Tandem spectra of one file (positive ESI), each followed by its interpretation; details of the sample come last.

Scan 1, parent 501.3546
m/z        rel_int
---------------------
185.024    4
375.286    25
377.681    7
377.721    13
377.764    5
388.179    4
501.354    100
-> No annotation. RT = 429 s

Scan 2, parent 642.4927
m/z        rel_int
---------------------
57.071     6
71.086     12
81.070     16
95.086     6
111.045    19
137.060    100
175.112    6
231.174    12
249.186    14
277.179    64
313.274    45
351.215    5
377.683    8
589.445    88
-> Ion C36H68NO8+, likely [M+NH4]+ of C36H64O8; structure open. RT = 423 s.
Annotated peaks: m/z 57.071 C4H9+; m/z 71.086 C5H11+; m/z 81.070 C6H9+; m/z 95.086 C7H11+; m/z 111.045 C6H7O2+; m/z 137.060 C8H9O2+; m/z 175.112 C12H15O+; m/z 231.174 C16H23O+; m/z 249.186 C16H25O2+; m/z 277.179 C17H25O3+; m/z 313.274 C19H37O3+; m/z 589.445 C36H61O6+ (loss of 2 H2O + NH3)

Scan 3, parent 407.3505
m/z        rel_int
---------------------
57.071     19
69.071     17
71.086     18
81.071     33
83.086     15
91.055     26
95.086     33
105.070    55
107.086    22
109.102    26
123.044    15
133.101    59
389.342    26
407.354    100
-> The ion is C26H47O3+. RT = 409 s.
Annotated peaks: m/z 57.071 C4H9+; m/z 69.071 C5H9+; m/z 71.086 C5H11+; m/z 81.071 C6H9+; m/z 83.086 C6H11+; m/z 91.055 C7H7+; m/z 95.086 C7H11+; m/z 105.070 C8H9+; m/z 107.086 C8H11+; m/z 109.102 C8H13+; m/z 123.044 C7H7O2+; m/z 389.342 C26H45O2+ (loss of H2O); m/z 407.354 C26H47O3+ precursor

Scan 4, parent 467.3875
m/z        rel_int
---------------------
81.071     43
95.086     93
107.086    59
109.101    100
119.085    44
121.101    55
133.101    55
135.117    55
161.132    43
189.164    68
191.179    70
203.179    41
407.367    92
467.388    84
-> The ion is C32H51O2+. RT = 455 s.
Annotated peaks: m/z 81.071 C6H9+; m/z 95.086 C7H11+; m/z 107.086 C8H11+; m/z 109.101 C8H13+; m/z 119.085 C9H11+; m/z 161.132 C12H17+; m/z 189.164 C14H21+; m/z 191.179 C14H23+; m/z 203.179 C15H23+; m/z 407.367 C30H47+ (loss of C2H4O2); m/z 467.388 C32H51O2+ precursor

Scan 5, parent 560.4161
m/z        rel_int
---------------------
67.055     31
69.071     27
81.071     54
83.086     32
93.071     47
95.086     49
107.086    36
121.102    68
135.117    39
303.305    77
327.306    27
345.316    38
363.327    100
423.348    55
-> Ion C30H58NO8+, likely [M+NH4]+ of C30H54O8; structure open. RT = 419 s.
Annotated peaks: m/z 67.055 C5H7+; m/z 69.071 C5H9+; m/z 81.071 C6H9+; m/z 83.086 C6H11+; m/z 93.071 C7H9+; m/z 95.086 C7H11+; m/z 107.086 C8H11+; m/z 303.305 C22H39+; m/z 363.327 C24H43O2+; m/z 423.348 C26H47O4+
Structure candidates for C30H54O8 [M+NH4]+, most likely first: CCCCCCCCCCCCCCCCCC(CC(CC(CC(=O)O)OC(C)=O)OC(C)=O)OC(C)=O (in silico) 0.06; CCCCCCCCCCCCCCCC(CCCC(CC(CC(=O)O)OC(C)=O)OC(C)=O)OC(C)=O (in silico) 0.05; something else 0.89

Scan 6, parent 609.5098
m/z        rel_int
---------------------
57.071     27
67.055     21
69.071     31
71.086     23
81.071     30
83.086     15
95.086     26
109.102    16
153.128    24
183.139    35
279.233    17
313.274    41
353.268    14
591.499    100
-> Ion C37H69O6+, likely [M+H]+ of C37H68O6; structure open. RT = 472 s.
Annotated peaks: m/z 57.071 C4H9+; m/z 67.055 C5H7+; m/z 69.071 C5H9+; m/z 71.086 C5H11+; m/z 81.071 C6H9+; m/z 83.086 C6H11+; m/z 95.086 C7H11+; m/z 109.102 C8H13+; m/z 153.128 C10H17O+; m/z 183.139 C11H19O2+; m/z 279.233 C18H31O2+; m/z 313.274 C19H37O3+; m/z 353.268 C21H37O4+; m/z 591.499 C37H67O5+ (loss of H2O)

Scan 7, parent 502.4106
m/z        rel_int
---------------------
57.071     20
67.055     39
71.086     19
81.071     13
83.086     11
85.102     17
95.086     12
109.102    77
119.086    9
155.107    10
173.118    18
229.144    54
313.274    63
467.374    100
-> Tentative composition C28H56NO6+. RT = 414 s.
Annotated peaks: m/z 57.071 C4H9+; m/z 67.055 C5H7+; m/z 71.086 C5H11+; m/z 81.071 C6H9+; m/z 83.086 C6H11+; m/z 85.102 C6H13+; m/z 95.086 C7H11+; m/z 109.102 C8H13+; m/z 119.086 C9H11+; m/z 155.107 C9H15O2+; m/z 173.118 C9H17O3+; m/z 229.144 C12H21O4+; m/z 313.274 C19H37O3+; m/z 467.374 C28H51O5+ (loss of H2O + NH3)

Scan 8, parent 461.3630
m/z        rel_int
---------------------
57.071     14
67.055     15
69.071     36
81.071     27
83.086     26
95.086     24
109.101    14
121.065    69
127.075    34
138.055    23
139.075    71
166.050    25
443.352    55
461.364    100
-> The ion is C29H49O4+. RT = 402 s.
Annotated peaks: m/z 57.071 C4H9+; m/z 67.055 C5H7+; m/z 69.071 C5H9+; m/z 81.071 C6H9+; m/z 83.086 C6H11+; m/z 95.086 C7H11+; m/z 109.101 C8H13+; m/z 121.065 C8H9O+; m/z 127.075 C7H11O2+; m/z 139.075 C8H11O2+; m/z 443.352 C29H47O3+ (loss of H2O); m/z 461.364 C29H49O4+ precursor

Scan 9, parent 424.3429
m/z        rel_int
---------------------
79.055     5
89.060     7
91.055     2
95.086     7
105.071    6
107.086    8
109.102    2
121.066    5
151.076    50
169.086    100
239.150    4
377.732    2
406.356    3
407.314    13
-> Tentative composition C25H46NO4+. RT = 419 s.
Annotated peaks: m/z 79.055 C6H7+; m/z 95.086 C7H11+; m/z 105.071 C8H9+; m/z 107.086 C8H11+; m/z 121.066 C8H9O+; m/z 151.076 C9H11O2+; m/z 169.086 C9H13O3+

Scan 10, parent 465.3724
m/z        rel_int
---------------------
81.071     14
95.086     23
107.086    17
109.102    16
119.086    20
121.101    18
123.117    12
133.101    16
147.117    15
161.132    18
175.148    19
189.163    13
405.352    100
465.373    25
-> The ion is C32H49O2+. RT = 426 s.
Annotated peaks: m/z 81.071 C6H9+; m/z 95.086 C7H11+; m/z 107.086 C8H11+; m/z 109.102 C8H13+; m/z 119.086 C9H11+; m/z 123.117 C9H15+; m/z 161.132 C12H17+; m/z 175.148 C13H19+; m/z 189.163 C14H21+; m/z 405.352 C30H45+ (loss of C2H4O2); m/z 465.373 C32H49O2+ precursor

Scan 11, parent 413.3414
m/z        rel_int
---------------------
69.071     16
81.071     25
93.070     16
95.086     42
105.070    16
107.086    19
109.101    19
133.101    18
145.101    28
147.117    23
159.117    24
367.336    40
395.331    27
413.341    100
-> Tentative composition C28H45O2+. Class: Steroids and steroid derivatives. RT = 401 s.
Annotated peaks: m/z 69.071 C5H9+; m/z 81.071 C6H9+; m/z 93.070 C7H9+; m/z 95.086 C7H11+; m/z 105.070 C8H9+; m/z 107.086 C8H11+; m/z 109.101 C8H13+; m/z 159.117 C12H15+; m/z 367.336 C27H43+ (loss of CH2O2); m/z 395.331 C28H43O+ (loss of H2O); m/z 413.341 C28H45O2+ precursor

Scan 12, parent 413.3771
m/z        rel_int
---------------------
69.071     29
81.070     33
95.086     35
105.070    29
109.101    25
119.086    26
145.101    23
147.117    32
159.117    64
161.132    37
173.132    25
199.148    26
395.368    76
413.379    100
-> The ion is C29H49O+. RT = 426 s.
Annotated peaks: m/z 69.071 C5H9+; m/z 81.070 C6H9+; m/z 95.086 C7H11+; m/z 105.070 C8H9+; m/z 109.101 C8H13+; m/z 119.086 C9H11+; m/z 159.117 C12H15+; m/z 161.132 C12H17+; m/z 173.132 C13H17+; m/z 199.148 C15H19+; m/z 395.368 C29H47+ (loss of H2O); m/z 413.379 C29H49O+ precursor

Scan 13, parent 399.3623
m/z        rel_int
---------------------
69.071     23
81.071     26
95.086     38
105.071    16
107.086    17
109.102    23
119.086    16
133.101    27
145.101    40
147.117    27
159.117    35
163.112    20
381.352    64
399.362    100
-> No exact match. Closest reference: 7alpha-Hydroxycholesterol, CC(C)CCCC(C)C1CCC2C3C(O)C=C4CC(O)CCC4(C)C3CCC12C ([M+H-H2O]+ 385.3465), shifted by +14.0157 (+CH2). Ion formula C28H47O+. Suggests one more CH2 (methylated form or homolog). Treat the relationship as a lead only. RT = 413 s.
Annotated peaks: m/z 69.071 C5H9+; m/z 81.071 C6H9+; m/z 95.086 C7H11+; m/z 105.071 C8H9+; m/z 107.086 C8H11+; m/z 109.102 C8H13+; m/z 119.086 C9H11+; m/z 159.117 C12H15+; m/z 381.352 C28H45+ (loss of H2O); m/z 399.362 C28H47O+ precursor

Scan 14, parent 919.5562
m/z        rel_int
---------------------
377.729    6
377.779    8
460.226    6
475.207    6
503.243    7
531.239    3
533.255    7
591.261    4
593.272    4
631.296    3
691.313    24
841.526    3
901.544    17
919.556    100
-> Unassigned. RT = 476 s

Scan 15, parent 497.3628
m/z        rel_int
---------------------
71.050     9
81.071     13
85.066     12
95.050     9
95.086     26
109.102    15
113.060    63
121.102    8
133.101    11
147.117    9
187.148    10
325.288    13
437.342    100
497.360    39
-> The ion is C32H49O4+. RT = 404 s.
Annotated peaks: m/z 71.050 C4H7O+; m/z 81.071 C6H9+; m/z 85.066 C5H9O+; m/z 95.050 C6H7O+; m/z 95.086 C7H11+; m/z 109.102 C8H13+; m/z 113.060 C6H9O2+; m/z 187.148 C14H19+; m/z 325.288 C24H37+; m/z 437.342 C30H45O2+ (loss of C2H4O2); m/z 497.360 C32H49O4+ precursor

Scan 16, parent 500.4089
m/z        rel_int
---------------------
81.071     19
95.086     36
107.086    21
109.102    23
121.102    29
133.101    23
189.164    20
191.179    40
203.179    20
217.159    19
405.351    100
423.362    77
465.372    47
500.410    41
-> Ion C32H54NO3+, likely [M+NH4]+ of C32H50O3; structure open. Class: Prenol lipids. RT = 456 s.
Annotated peaks: m/z 81.071 C6H9+; m/z 95.086 C7H11+; m/z 107.086 C8H11+; m/z 109.102 C8H13+; m/z 189.164 C14H21+; m/z 191.179 C14H23+; m/z 203.179 C15H23+; m/z 217.159 C15H21O+; m/z 405.351 C30H45+ (loss of C2H9NO3); m/z 423.362 C30H47O+ (loss of C2H7NO2); m/z 465.372 C32H49O2+ (loss of H2O + NH3); m/z 500.410 C32H54NO3+ precursor

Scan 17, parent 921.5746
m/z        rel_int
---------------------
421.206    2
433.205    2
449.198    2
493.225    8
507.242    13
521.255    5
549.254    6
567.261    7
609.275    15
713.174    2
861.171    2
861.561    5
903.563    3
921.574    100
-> No confident match or formula. RT = 438 s

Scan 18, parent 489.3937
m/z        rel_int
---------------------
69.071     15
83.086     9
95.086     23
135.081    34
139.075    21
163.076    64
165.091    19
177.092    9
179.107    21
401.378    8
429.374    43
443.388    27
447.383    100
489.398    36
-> The ion is C31H53O4+. RT = 407 s.
Annotated peaks: m/z 69.071 C5H9+; m/z 83.086 C6H11+; m/z 95.086 C7H11+; m/z 135.081 C9H11O+; m/z 139.075 C8H11O2+; m/z 163.076 C10H11O2+; m/z 165.091 C10H13O2+; m/z 177.092 C11H13O2+; m/z 179.107 C11H15O2+; m/z 401.378 C28H49O+ (loss of C3H4O3); m/z 429.374 C29H49O2+ (loss of C2H4O2); m/z 443.388 C30H51O2+ (loss of CH2O2); m/z 447.383 C29H51O3+ (loss of C2H2O); m/z 489.398 C31H53O4+ precursor

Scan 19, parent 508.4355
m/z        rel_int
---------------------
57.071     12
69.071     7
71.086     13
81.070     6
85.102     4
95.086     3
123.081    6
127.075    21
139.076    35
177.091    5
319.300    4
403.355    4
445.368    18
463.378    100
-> The ion is C31H58NO4+. RT = 429 s.
Annotated peaks: m/z 57.071 C4H9+; m/z 69.071 C5H9+; m/z 71.086 C5H11+; m/z 81.070 C6H9+; m/z 123.081 C8H11O+; m/z 127.075 C7H11O2+; m/z 139.076 C8H11O2+; m/z 177.091 C11H13O2+; m/z 319.300 C22H39O+; m/z 445.368 C29H49O3+ (loss of C2H9NO); m/z 463.378 C29H51O4+ (loss of C2H7N)

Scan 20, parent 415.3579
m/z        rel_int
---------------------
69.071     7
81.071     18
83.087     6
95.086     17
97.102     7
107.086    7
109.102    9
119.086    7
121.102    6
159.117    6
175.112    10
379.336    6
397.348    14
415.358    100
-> Level 3: related to the [M+H-H2O]+ ion of cholestan-6-oxo-3,5-diol (LMST01010126), CC(C)CCCC(C)C1CCC2C3CC(=O)C4(O)CC(O)CCC4(C)C3CCC12C, with +CH2 (+14.0157 Da). That gives C28H47O2+. Reads as one more CH2 (methylated form or homolog). The scaffold is a hypothesis. RT = 420 s.
Annotated peaks: m/z 69.071 C5H9+; m/z 81.071 C6H9+; m/z 83.087 C6H11+; m/z 95.086 C7H11+; m/z 97.102 C7H13+; m/z 107.086 C8H11+; m/z 109.102 C8H13+; m/z 119.086 C9H11+; m/z 159.117 C12H15+; m/z 175.112 C12H15O+; m/z 379.336 C28H43+ (loss of 2 H2O); m/z 397.348 C28H45O+ (loss of H2O); m/z 415.358 C28H47O2+ precursor

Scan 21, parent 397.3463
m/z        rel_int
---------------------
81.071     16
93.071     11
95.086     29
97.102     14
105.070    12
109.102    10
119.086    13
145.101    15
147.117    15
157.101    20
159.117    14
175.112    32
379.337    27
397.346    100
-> The ion is C28H45O+. RT = 428 s.
Annotated peaks: m/z 81.071 C6H9+; m/z 93.071 C7H9+; m/z 95.086 C7H11+; m/z 97.102 C7H13+; m/z 105.070 C8H9+; m/z 109.102 C8H13+; m/z 119.086 C9H11+; m/z 157.101 C12H13+; m/z 159.117 C12H15+; m/z 175.112 C12H15O+; m/z 379.337 C28H43+ (loss of H2O); m/z 397.346 C28H45O+ precursor

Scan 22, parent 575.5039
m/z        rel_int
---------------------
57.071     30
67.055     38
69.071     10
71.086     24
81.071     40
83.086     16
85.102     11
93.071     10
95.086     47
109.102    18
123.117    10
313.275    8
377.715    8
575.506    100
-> Ion C37H67O4+, likely [M+H-H2O]+ of C37H68O5; structure open. RT = 471 s.
Annotated peaks: m/z 57.071 C4H9+; m/z 67.055 C5H7+; m/z 69.071 C5H9+; m/z 71.086 C5H11+; m/z 81.071 C6H9+; m/z 83.086 C6H11+; m/z 85.102 C6H13+; m/z 93.071 C7H9+; m/z 95.086 C7H11+; m/z 109.102 C8H13+; m/z 123.117 C9H15+; m/z 313.275 C19H37O3+; m/z 575.506 C37H67O4+ precursor

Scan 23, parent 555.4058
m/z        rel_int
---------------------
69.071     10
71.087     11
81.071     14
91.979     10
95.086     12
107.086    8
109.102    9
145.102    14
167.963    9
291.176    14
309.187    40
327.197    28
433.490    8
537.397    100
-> Tentative composition C35H55O5+. RT = 439 s.
Annotated peaks: m/z 69.071 C5H9+; m/z 71.087 C5H11+; m/z 81.071 C6H9+; m/z 95.086 C7H11+; m/z 107.086 C8H11+; m/z 109.102 C8H13+; m/z 291.176 C21H23O+; m/z 309.187 C21H25O2+; m/z 327.197 C21H27O3+; m/z 537.397 C35H53O4+ (loss of H2O)

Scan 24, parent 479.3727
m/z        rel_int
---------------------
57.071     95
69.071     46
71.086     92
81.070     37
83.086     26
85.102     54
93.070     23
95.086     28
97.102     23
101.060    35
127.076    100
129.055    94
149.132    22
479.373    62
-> Tentative composition C29H51O5+. This ion alone may not settle the call. RT = 428 s.
Annotated peaks: m/z 57.071 C4H9+; m/z 69.071 C5H9+; m/z 71.086 C5H11+; m/z 81.070 C6H9+; m/z 83.086 C6H11+; m/z 85.102 C6H13+; m/z 93.070 C7H9+; m/z 95.086 C7H11+; m/z 97.102 C7H13+; m/z 101.060 C5H9O2+; m/z 127.076 C7H11O2+; m/z 129.055 C6H9O3+; m/z 149.132 C11H17+; m/z 479.373 C29H51O5+ precursor

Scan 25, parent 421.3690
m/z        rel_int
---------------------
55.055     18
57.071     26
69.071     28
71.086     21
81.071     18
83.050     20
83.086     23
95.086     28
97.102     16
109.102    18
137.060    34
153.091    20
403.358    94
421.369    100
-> The ion is C27H49O3+. RT = 417 s.
Annotated peaks: m/z 55.055 C4H7+; m/z 57.071 C4H9+; m/z 69.071 C5H9+; m/z 71.086 C5H11+; m/z 81.071 C6H9+; m/z 83.050 C5H7O+; m/z 83.086 C6H11+; m/z 95.086 C7H11+; m/z 97.102 C7H13+; m/z 109.102 C8H13+; m/z 137.060 C8H9O2+; m/z 153.091 C9H13O2+; m/z 403.358 C27H47O2+ (loss of H2O); m/z 421.369 C27H49O3+ precursor

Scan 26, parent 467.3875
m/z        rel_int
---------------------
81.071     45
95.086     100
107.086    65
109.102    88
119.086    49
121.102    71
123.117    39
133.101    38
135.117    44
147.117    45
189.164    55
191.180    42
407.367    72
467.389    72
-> The ion is C32H51O2+. RT = 488 s.
Annotated peaks: m/z 81.071 C6H9+; m/z 95.086 C7H11+; m/z 107.086 C8H11+; m/z 109.102 C8H13+; m/z 119.086 C9H11+; m/z 123.117 C9H15+; m/z 189.164 C14H21+; m/z 191.180 C14H23+; m/z 407.367 C30H47+ (loss of C2H4O2); m/z 467.389 C32H51O2+ precursor

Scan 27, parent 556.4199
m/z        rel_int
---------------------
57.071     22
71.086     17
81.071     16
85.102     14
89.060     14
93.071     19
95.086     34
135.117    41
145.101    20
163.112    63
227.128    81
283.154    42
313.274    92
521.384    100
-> Ion C31H58NO7+, likely [M+NH4]+ of C31H54O7; structure open. RT = 406 s.
Annotated peaks: m/z 57.071 C4H9+; m/z 71.086 C5H11+; m/z 81.071 C6H9+; m/z 85.102 C6H13+; m/z 93.071 C7H9+; m/z 95.086 C7H11+; m/z 163.112 C11H15O+; m/z 227.128 C12H19O4+; m/z 283.154 C15H23O5+; m/z 313.274 C19H37O3+; m/z 521.384 C31H53O6+ (loss of H2O + NH3)

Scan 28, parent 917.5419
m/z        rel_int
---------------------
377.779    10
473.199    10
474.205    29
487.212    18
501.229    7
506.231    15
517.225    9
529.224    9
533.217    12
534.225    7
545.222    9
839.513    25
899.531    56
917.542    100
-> Unknown. RT = 477 s

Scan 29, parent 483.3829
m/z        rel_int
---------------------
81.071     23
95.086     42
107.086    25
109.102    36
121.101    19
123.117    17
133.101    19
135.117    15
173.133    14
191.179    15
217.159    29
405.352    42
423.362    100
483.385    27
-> Ion C32H51O3+, likely [M+H]+ of C32H50O3; structure open. RT = 424 s.
Annotated peaks: m/z 81.071 C6H9+; m/z 95.086 C7H11+; m/z 107.086 C8H11+; m/z 109.102 C8H13+; m/z 123.117 C9H15+; m/z 173.133 C13H17+; m/z 191.179 C14H23+; m/z 217.159 C15H21O+; m/z 405.352 C30H45+ (loss of C2H6O3); m/z 423.362 C30H47O+ (loss of C2H4O2); m/z 483.385 C32H51O3+ precursor

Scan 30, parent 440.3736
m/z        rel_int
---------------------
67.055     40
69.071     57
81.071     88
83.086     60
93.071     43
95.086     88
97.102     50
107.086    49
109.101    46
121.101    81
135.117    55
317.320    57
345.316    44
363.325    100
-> Ion C26H50NO4+, likely [M+NH4]+ of C26H46O4; structure open. RT = 429 s.
Annotated peaks: m/z 67.055 C5H7+; m/z 69.071 C5H9+; m/z 81.071 C6H9+; m/z 83.086 C6H11+; m/z 93.071 C7H9+; m/z 95.086 C7H11+; m/z 97.102 C7H13+; m/z 107.086 C8H11+; m/z 109.101 C8H13+; m/z 317.320 C23H41+; m/z 345.316 C24H41O+ (loss of C2H9NO3); m/z 363.325 C24H43O2+ (loss of C2H7NO2)
Structure candidates for C26H46O4 [M+NH4]+, most likely first: CCCCCCCCCCCCCCCCCC(CC1CC=CC(=O)O1)OC(C)=O (in silico) 0.10; something else 0.90

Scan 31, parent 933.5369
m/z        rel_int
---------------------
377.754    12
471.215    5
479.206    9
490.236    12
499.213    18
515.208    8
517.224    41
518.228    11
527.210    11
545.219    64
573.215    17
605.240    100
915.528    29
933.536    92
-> No confident match or formula. RT = 478 s

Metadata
Organism or sample type: Cerbera manghas
MS platform: Q Exactive
Sample: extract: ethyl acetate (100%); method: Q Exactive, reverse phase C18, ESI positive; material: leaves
Data set: sdiv ecometabolomics toydataset
MassIVE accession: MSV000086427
